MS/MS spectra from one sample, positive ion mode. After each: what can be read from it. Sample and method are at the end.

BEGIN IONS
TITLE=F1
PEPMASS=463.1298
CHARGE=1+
355.0699 21
299.0613 83
297.0828 14
285.0099 15
283.0294 20 C15H9NO3S+•
281.0494 12 C16H11NO2S+•
266.9973 13
227.0218 18
225.0424 100
223.0630 58
167.8206 7
167.0558 20
91.0633 15
73.0467 19
END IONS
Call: C23H25F3N2O5S, [M+H-2H2O]+, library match (level 2). SMILES CC1CN(c2ccc(OC(F)(F)F)cc2)CC(C)N1S(=O)(=O)c1cccc2c1CC(C(=O)O)C2. It comes off at 8.3 min.

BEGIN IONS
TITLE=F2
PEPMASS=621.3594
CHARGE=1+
490.2673 16
472.2551 18 C24H34N5O5+
462.2702 16 C23H36N5O5+
401.2164 13
272.1598 16 C12H22N3O4+
254.1500 20 C12H20N3O3+
221.1280 23 C12H17N2O2+
219.1132 11 C12H15N2O2+
203.1398 12 C9H19N2O3+
171.1125 25 C8H15N2O2+
143.1176 62 C7H15N2O+
120.0807 100 C8H10N+
86.0963 94 C5H12N+
74.0601 41 C3H8NO+
END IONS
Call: Likely formula C30H48N6O8 ([M+H]+, ion C30H49N6O8+). It comes off at 4.7 min.

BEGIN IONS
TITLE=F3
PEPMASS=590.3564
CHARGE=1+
491.2270 5
394.6978 4
362.2065 5 C19H28N3O4+
328.2231 7 C16H30N3O4+
263.1391 14 C14H19N2O3+
235.1449 19 C13H19N2O2+
229.1546 73 C11H21N2O3+
215.1396 5 C10H19N2O3+
169.1332 6 C9H17N2O+
136.0757 49 C8H10NO+
86.0964 29 C5H12N+
84.0807 5 C5H10N+
72.0806 25 C4H10N+
70.0651 100 C4H8N+
END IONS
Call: Likely formula C30H47N5O7 ([M+H]+, ion C30H48N5O7+). Likely class: Polypeptides. It comes off at 4.5 min.

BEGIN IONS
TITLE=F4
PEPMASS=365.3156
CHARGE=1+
365.3158 100 C22H41N2O2+ precursor
348.2892 37 C22H38NO2+ loss of NH3
347.7865 7
318.7587 7
210.2338 6
95.0850 8 C7H11+
93.0698 7 C7H9+
91.0543 8 C7H7+
81.0699 24 C6H9+
79.0541 7 C6H7+
72.0807 91 C4H10N+
70.0650 18 C4H8N+
67.0542 11 C5H7+
55.0545 14 C4H7+
END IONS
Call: The ion is C22H41N2O2+. It comes off at 5.6 min.

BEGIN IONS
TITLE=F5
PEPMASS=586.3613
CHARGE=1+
360.1935 10 C16H30N3O4S+
255.9749 5
247.1109 61
227.1752 14 C12H23N2O2+
199.1802 12 C11H23N2O+
179.0062 4
157.1333 6 C8H17N2O+
103.8816 4
93.0714 4
86.0963 100 C5H12N+
84.0806 6 C5H10N+
78.0007 5 CH4NOS+
72.0804 11 C4H10N+
70.0651 90 C4H8N+
END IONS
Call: Likely formula C28H51N5O6S ([M+H]+, ion C28H52N5O6S+). Likely class: Polypeptides. It comes off at 4.7 min.

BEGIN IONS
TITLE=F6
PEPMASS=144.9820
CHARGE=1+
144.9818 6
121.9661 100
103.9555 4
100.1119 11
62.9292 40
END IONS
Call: Unassigned. It comes off at 8.2 min.

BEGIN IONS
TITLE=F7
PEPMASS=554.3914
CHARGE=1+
536.5463 8
522.5621 9
345.8951 7
328.2243 9
229.1541 24 C11H21N2O3+
227.1757 17 C12H23N2O2+
215.1392 64 C10H19N2O3+
199.1808 13 C11H23N2O+
159.9268 7
91.0673 8
86.0964 73 C5H12N+
72.0810 7 C4H10N+
70.0651 100 C4H8N+
66.9307 5
END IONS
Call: Likely formula C28H51N5O6 ([M+H]+, ion C28H52N5O6+). Likely class: Polypeptides. It comes off at 4.9 min.

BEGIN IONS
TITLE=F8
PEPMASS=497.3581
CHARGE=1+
497.3579 100 C27H49N2O6+ precursor
479.3462 24 C27H47N2O5+ loss of H2O
461.3361 12 C27H45N2O4+ loss of 2 H2O
406.7981 7
307.2396 7
289.2273 9 C18H29N2O+
237.1592 8 C13H21N2O2+
195.7912 5
191.1541 21 C12H19N2+
169.1825 6
91.0669 9
58.0653 9 C3H8N+
END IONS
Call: Tentative composition C27H49N2O6+. It comes off at 5.2 min.

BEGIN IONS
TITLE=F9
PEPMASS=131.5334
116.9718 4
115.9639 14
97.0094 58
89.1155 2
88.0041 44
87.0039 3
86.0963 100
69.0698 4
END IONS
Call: No annotation. It comes off at 6.4 min.

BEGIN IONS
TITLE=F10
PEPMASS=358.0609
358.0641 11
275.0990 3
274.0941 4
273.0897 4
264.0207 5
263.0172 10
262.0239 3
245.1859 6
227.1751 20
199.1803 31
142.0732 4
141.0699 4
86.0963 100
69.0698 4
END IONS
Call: Unknown. It comes off at 4.4 min.

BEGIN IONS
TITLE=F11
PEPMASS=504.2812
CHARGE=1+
334.1756 9 C17H24N3O4+
318.1795 3
299.2459 3
273.1635 3
245.1283 3
217.1338 3
187.1075 86 C8H15N2O3+
171.1129 4
143.1178 16 C7H15N2O+
120.0807 69 C8H10N+
86.0963 35 C5H12N+
72.0807 4
70.0651 100 C4H8N+
69.0696 3
END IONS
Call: Likely formula C25H37N5O6 ([M+H]+, ion C25H38N5O6+). Likely class: Polypeptides. It comes off at 4.3 min.
Possible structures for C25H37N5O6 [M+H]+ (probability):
- CCC(C)C(NC(=O)CN)C(=O)NC(Cc1ccccc1)C(=O)N1CCCC1C(=O)NC(C)C(=O)O (in silico) 0.18
- other 0.82

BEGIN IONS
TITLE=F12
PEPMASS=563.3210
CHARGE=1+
474.2675 12
446.2759 11 C23H36N5O4+
375.2014 33 C19H27N4O4+
347.2074 15
276.1342 51 C14H18N3O3+
205.0973 57 C11H13N2O2+
177.1021 67 C10H13N2O+
143.1180 11 C7H15N2O+
120.0808 100 C8H10N+
110.0710 8 C5H8N3+
86.0964 26 C5H12N+
72.0807 54 C4H10N+
70.0651 19 C4H8N+
56.0497 6 C3H6N+
END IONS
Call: Likely formula C27H42N6O7 ([M+H]+, ion C27H43N6O7+). Likely class: Carboxylic acids and derivatives. It comes off at 4.2 min.
Possible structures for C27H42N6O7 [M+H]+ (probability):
- CC(NC(=O)C(NC(=O)C(NC(=O)C(C)NC(=O)C(Cc1ccccc1)NC(=O)CN)C(C)C)C(C)C)C(=O)O (in silico) 0.15
- other 0.85

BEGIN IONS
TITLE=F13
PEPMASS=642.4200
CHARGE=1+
525.3405 8
426.2702 6 C20H36N5O5+
242.1501 12 C11H20N3O3+
200.1386 4 C9H18N3O2+
185.1283 7 C9H17N2O2+
183.1127 8 C9H15N2O2+
157.1336 14 C8H17N2O+
131.1178 6 C6H15N2O+
118.0860 5 C5H12NO2+
101.0707 6 C4H9N2O+
86.0963 100 C5H12N+
84.0443 9 C4H6NO+
72.0808 12 C4H10N+
70.0651 14 C4H8N+
END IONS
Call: Likely formula C30H55N7O8 ([M+H]+, ion C30H56N7O8+). Likely class: Carboxylic acids and derivatives. It comes off at 4.5 min.

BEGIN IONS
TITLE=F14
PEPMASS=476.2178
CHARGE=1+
329.1487 7 C18H21N2O4+
311.1376 10 C18H19N2O3+
283.1439 45 C17H19N2O2+
245.1308 4
239.0682 5
136.0757 97 C8H10NO+
120.0807 100 C8H10N+
119.0488 6 C8H7O+
104.0529 4
91.0630 5
86.0965 30 C5H12N+
84.0804 6 C5H10N+
72.0808 6 C4H10N+
70.0651 18 C4H8N+
END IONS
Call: Likely formula C27H29N3O5 ([M+H]+, ion C27H30N3O5+). Likely class: Polypeptides. It comes off at 4.5 min.
Possible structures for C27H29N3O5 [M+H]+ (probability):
- Phe-Tyr-Phe, NC(Cc1ccccc1)C(=O)NC(Cc1ccc(O)cc1)C(=O)NC(Cc1ccccc1)C(=O)O 0.49
- Tyr-Phe-Phe, NC(Cc1ccc(O)cc1)C(=O)NC(Cc1ccccc1)C(=O)NC(Cc1ccccc1)C(=O)O 0.13
- Phe-Phe-Tyr, NC(Cc1ccccc1)C(=O)NC(Cc1ccccc1)C(=O)NC(Cc1ccc(O)cc1)C(=O)O 0.11
- other 0.27

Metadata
Species: Mus musculus
Acquired on: Q Exactive
Run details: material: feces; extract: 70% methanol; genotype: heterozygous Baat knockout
Project: BAAT knockout mouse metabolome
